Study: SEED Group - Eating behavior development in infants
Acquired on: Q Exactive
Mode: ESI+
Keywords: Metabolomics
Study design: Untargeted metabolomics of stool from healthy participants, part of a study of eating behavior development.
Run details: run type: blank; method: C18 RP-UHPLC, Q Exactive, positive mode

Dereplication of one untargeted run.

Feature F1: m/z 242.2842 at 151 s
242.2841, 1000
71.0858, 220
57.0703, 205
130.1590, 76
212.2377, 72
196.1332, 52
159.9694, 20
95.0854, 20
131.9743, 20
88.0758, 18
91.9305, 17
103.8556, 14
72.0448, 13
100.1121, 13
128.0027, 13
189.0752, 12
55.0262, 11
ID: Ion formula C16H36N+; adduct and structure open. Estimated probability 1.00.
Assigned peaks: 242.2841 = C16H36N+ (precursor) | 212.2377 = C14H30N+ | 130.1590 = C8H20N+ | 100.1121 = C6H14N+ | 71.0858 = C5H11+ | 57.0703 = C4H9+

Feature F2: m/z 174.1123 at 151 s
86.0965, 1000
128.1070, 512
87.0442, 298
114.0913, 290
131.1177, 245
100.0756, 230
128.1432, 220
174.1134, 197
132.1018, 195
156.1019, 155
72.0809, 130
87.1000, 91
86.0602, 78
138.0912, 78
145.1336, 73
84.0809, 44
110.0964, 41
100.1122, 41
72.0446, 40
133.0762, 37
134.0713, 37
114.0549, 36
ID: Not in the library, but it fragments like 3-hydroxypentanoyl valine (CCC(O)CC(=O)NC(C(=O)O)C(C)C) offset by -44.0262 = -C2H4O. Likely C8H15NO3, observed as [M+H]+. The link is tentative.
Assigned peaks: 174.1134 = C8H16NO3+ (precursor) | 156.1019 = C8H14NO2+ | 132.1018 = C6H14NO2+ | 128.1070 = C7H14NO+ | 114.0913 = C6H12NO+ | 110.0964 = C7H12N+ | 100.0756 = C5H10NO+ | 87.0442 = C4H7O2+ | 86.0965 = C5H12N+ | 86.0602 = C4H8NO+ | 72.0809 = C4H10N+ | 72.0446 = C3H6NO+

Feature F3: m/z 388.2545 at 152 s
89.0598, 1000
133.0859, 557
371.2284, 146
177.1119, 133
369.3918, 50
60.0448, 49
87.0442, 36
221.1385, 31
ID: C16H34O9, seen as [M+NH4]+; assigned to Octaethylene glycol, OCCOCCOCCOCCOCCOCCOCCOCCO. Estimated probability 0.90.
Assigned peaks: 371.2284 = C16H35O9+ | 177.1119 = C8H17O4+ | 133.0859 = C6H13O3+ | 89.0598 = C4H9O2+
Chance of each structure for C16H34O9 [M+NH4]+: Octaethylene glycol, OCCOCCOCCOCCOCCOCCOCCOCCO (90%) | not listed (10%)

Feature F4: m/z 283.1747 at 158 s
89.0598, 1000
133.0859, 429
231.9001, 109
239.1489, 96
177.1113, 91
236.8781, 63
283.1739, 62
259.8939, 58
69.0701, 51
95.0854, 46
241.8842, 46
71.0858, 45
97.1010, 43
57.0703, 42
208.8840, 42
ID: Formula C12H26O7, ion [M+H]+. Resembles Hexaethylene glycol (OCCOCCOCCOCCOCCOCCO) but not peak for peak; possibly an isomer.
Assigned peaks: 283.1739 = C12H27O7+ (precursor) | 239.1489 = C10H23O6+ | 177.1113 = C8H17O4+ | 133.0859 = C6H13O3+ | 89.0598 = C4H9O2+

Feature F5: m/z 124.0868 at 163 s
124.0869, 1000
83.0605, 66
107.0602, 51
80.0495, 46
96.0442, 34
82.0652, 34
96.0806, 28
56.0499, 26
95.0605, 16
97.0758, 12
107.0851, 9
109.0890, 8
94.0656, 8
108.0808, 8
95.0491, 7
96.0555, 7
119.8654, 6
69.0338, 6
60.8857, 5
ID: Ion formula C6H10N3+; adduct and structure open. Estimated probability 1.00.
Assigned peaks: 124.0869 = C6H10N3+ (precursor) | 107.0602 = C6H7N2+ | 97.0758 = C5H9N2+ | 96.0555 = C4H6N3+ | 95.0605 = C5H7N2+ | 83.0605 = C4H7N2+ | 82.0652 = C5H8N+ | 80.0495 = C5H6N+ | 56.0499 = C3H6N+

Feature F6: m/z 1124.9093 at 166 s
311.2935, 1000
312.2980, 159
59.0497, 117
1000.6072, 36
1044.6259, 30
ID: Unknown.

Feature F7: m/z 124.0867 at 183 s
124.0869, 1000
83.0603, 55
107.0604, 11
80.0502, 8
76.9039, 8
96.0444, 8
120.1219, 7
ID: Ion formula C6H10N3+; adduct and structure open. Likely class: Diazines. Estimated probability 1.00.
Assigned peaks: 124.0869 = C6H10N3+ (precursor) | 107.0604 = C6H7N2+ | 83.0603 = C4H7N2+ | 80.0502 = C5H6N+

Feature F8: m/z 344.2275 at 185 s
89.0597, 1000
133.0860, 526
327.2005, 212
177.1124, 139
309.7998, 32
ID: C14H30O8, seen as [M+NH4]+; assigned to heptaethylene glycol, OCCOCCOCCOCCOCCOCCOCCO. Estimated probability 0.96.
Assigned peaks: 327.2005 = C14H31O8+ | 177.1124 = C8H17O4+ | 133.0860 = C6H13O3+ | 89.0597 = C4H9O2+
Chance of each structure for C14H30O8 [M+NH4]+: heptaethylene glycol, OCCOCCOCCOCCOCCOCCOCCO (96%) | not listed (4%)

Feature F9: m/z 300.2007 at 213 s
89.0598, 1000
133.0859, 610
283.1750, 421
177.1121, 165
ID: C12H26O7, seen as [M+NH4]+; assigned to Hexaethylene glycol, OCCOCCOCCOCCOCCOCCO. Likely class: Organooxygen compounds. Estimated probability 0.94.
Assigned peaks: 283.1750 = C12H27O7+ | 133.0859 = C6H13O3+ | 89.0598 = C4H9O2+
Chance of each structure for C12H26O7 [M+NH4]+: Hexaethylene glycol, OCCOCCOCCOCCOCCOCCO (94%) | not listed (6%)

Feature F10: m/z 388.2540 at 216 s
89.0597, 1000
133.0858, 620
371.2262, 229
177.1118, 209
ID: C16H34O9, seen as [M+NH4]+; assigned to Octaethylene glycol, OCCOCCOCCOCCOCCOCCOCCOCCO. Estimated probability 0.90.
Assigned peaks: 177.1118 = C8H17O4+ | 133.0858 = C6H13O3+ | 89.0597 = C4H9O2+
Chance of each structure for C16H34O9 [M+NH4]+: Octaethylene glycol, OCCOCCOCCOCCOCCOCCOCCOCCO (90%) | not listed (10%)

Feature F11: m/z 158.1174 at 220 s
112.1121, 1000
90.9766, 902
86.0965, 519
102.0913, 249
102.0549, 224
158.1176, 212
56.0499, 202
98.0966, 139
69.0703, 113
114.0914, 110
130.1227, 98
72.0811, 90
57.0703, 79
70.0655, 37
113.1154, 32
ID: Likely formula C8H15NO2 ([M+H]+, ion C8H16NO2+). Estimated probability 0.90.
Assigned peaks: 158.1176 = C8H16NO2+ (precursor) | 130.1227 = C7H16NO+ | 114.0914 = C6H12NO+ | 112.1121 = C7H14N+ | 102.0913 = C5H12NO+ | 102.0549 = C4H8NO2+ | 98.0966 = C6H12N+ | 86.0965 = C5H12N+ | 72.0811 = C4H10N+ | 69.0703 = C5H9+ | 57.0703 = C4H9+ | 56.0499 = C3H6N+
Chance of each structure for C8H15NO2 [M+H]+: 2-(ethenylamino)-4-methylpentanoic acid, C=CNC(CC(C)C)C(=O)O (7%) | 2-methyl-4-(2-methylpropyl)-1,3-oxazolidin-5-one, CC(C)CC1NC(C)OC1=O (7%) | not listed (86%)

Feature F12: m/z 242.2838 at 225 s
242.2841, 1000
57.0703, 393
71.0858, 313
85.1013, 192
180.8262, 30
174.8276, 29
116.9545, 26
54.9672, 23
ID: Ion formula C16H36N+; adduct and structure open. Estimated probability 1.00.
Assigned peaks: 242.2841 = C16H36N+ (precursor) | 85.1013 = C6H13+ | 71.0858 = C5H11+ | 57.0703 = C4H9+

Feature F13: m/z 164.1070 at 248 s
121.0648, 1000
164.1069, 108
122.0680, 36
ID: Ion formula C10H14NO+; adduct and structure open. Estimated probability 1.00.
Assigned peaks: 164.1069 = C10H14NO+ (precursor) | 121.0648 = C8H9O+

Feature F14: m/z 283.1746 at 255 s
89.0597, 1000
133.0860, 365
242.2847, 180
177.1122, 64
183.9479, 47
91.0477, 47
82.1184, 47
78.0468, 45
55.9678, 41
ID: C12H26O7, seen as [M+H]+; assigned to Hexaethylene glycol, OCCOCCOCCOCCOCCOCCO. Estimated probability 0.92.
Assigned peaks: 177.1122 = C8H17O4+ | 133.0860 = C6H13O3+ | 89.0597 = C4H9O2+
Chance of each structure for C12H26O7 [M+H]+: Hexaethylene glycol, OCCOCCOCCOCCOCCOCCO (92%) | not listed (8%)

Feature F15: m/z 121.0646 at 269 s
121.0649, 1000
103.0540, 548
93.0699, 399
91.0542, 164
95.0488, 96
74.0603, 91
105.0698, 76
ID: Ion formula C8H9O+; adduct and structure open. Estimated probability 1.00.
Assigned peaks: 121.0649 = C8H9O+ (precursor) | 103.0540 = C8H7+ | 95.0488 = C6H7O+ | 93.0699 = C7H9+ | 91.0542 = C7H7+

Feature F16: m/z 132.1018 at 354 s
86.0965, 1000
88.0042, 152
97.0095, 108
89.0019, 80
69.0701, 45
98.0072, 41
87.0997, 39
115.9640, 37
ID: Likely formula C6H13NO2 ([M+H]+, ion C6H14NO2+). Likely class: Carboxylic acids and derivatives. Estimated probability 1.00.
Assigned peaks: 86.0965 = C5H12N+ | 69.0701 = C5H9+
Chance of each structure for C6H13NO2 [M+H]+: Leucine, CC(C)CC(N)C(=O)O (12%) | Isoleucine, CCC(C)C(N)C(=O)O (6%) | Norleucine, CCCCC(N)C(=O)O (4%) | not listed (78%)

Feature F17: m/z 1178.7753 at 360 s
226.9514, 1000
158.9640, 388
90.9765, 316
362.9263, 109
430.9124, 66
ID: Unassigned.

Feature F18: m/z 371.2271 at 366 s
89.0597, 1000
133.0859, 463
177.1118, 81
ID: C16H34O9, seen as [M+H]+; assigned to Octaethylene glycol, OCCOCCOCCOCCOCCOCCOCCOCCO. Estimated probability 0.90.
Assigned peaks: 177.1118 = C8H17O4+ | 133.0859 = C6H13O3+ | 89.0597 = C4H9O2+
Chance of each structure for C16H34O9 [M+H]+: Octaethylene glycol, OCCOCCOCCOCCOCCOCCOCCOCCO (90%) | not listed (10%)

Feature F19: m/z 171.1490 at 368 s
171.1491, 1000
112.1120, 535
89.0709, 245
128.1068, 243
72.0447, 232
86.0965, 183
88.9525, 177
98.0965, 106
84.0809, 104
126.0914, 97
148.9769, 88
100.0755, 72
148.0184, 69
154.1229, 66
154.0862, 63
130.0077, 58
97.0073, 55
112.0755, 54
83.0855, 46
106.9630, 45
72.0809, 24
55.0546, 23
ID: Likely formula C9H18N2O ([M+H]+, ion C9H19N2O+). Estimated probability 0.91.
Assigned peaks: 171.1491 = C9H19N2O+ (precursor) | 154.1229 = C9H16NO+ | 128.1068 = C7H14NO+ | 126.0914 = C7H12NO+ | 112.1120 = C7H14N+ | 112.0755 = C6H10NO+ | 100.0755 = C5H10NO+ | 98.0965 = C6H12N+ | 89.0709 = C3H9N2O+ | 86.0965 = C5H12N+ | 84.0809 = C5H10N+ | 83.0855 = C6H11+ | 72.0809 = C4H10N+ | 72.0447 = C3H6NO+ | 55.0546 = C4H7+
Chance of each structure for C9H18N2O [M+H]+: 3-(cyclohexylamino)propanamide, NC(=O)CCNC1CCCCC1 (21%) | not listed (79%)

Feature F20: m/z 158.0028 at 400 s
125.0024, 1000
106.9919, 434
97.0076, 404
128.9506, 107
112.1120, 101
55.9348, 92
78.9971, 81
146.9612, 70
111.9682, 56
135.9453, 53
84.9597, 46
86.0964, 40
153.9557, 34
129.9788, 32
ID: Not annotated.

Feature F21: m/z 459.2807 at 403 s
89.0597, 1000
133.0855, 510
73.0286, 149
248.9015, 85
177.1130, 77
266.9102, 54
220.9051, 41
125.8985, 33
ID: C20H42O11, seen as [M+H]+; assigned to decaethylene glycol, OCCOCCOCCOCCOCCOCCOCCOCCOCCOCCO. Estimated probability 0.90.
Assigned peaks: 177.1130 = C8H17O4+ | 133.0855 = C6H13O3+ | 89.0597 = C4H9O2+ | 73.0286 = C3H5O2+
Chance of each structure for C20H42O11 [M+H]+: decaethylene glycol, OCCOCCOCCOCCOCCOCCOCCOCCOCCOCCO (90%) | not listed (10%)

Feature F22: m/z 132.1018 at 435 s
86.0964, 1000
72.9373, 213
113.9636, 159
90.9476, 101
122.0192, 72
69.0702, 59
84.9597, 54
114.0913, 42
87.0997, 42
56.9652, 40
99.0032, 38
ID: Likely formula C6H13NO2 ([M+H]+, ion C6H14NO2+). Likely class: Carboxylic acids and derivatives. Estimated probability 0.99.
Assigned peaks: 114.0913 = C6H12NO+ | 86.0964 = C5H12N+ | 69.0702 = C5H9+
Chance of each structure for C6H13NO2 [M+H]+: Leucine, CC(C)CC(N)C(=O)O (14%) | Isoleucine, CCC(C)C(N)C(=O)O (12%) | Norleucine, CCCCC(N)C(=O)O (5%) | not listed (69%)
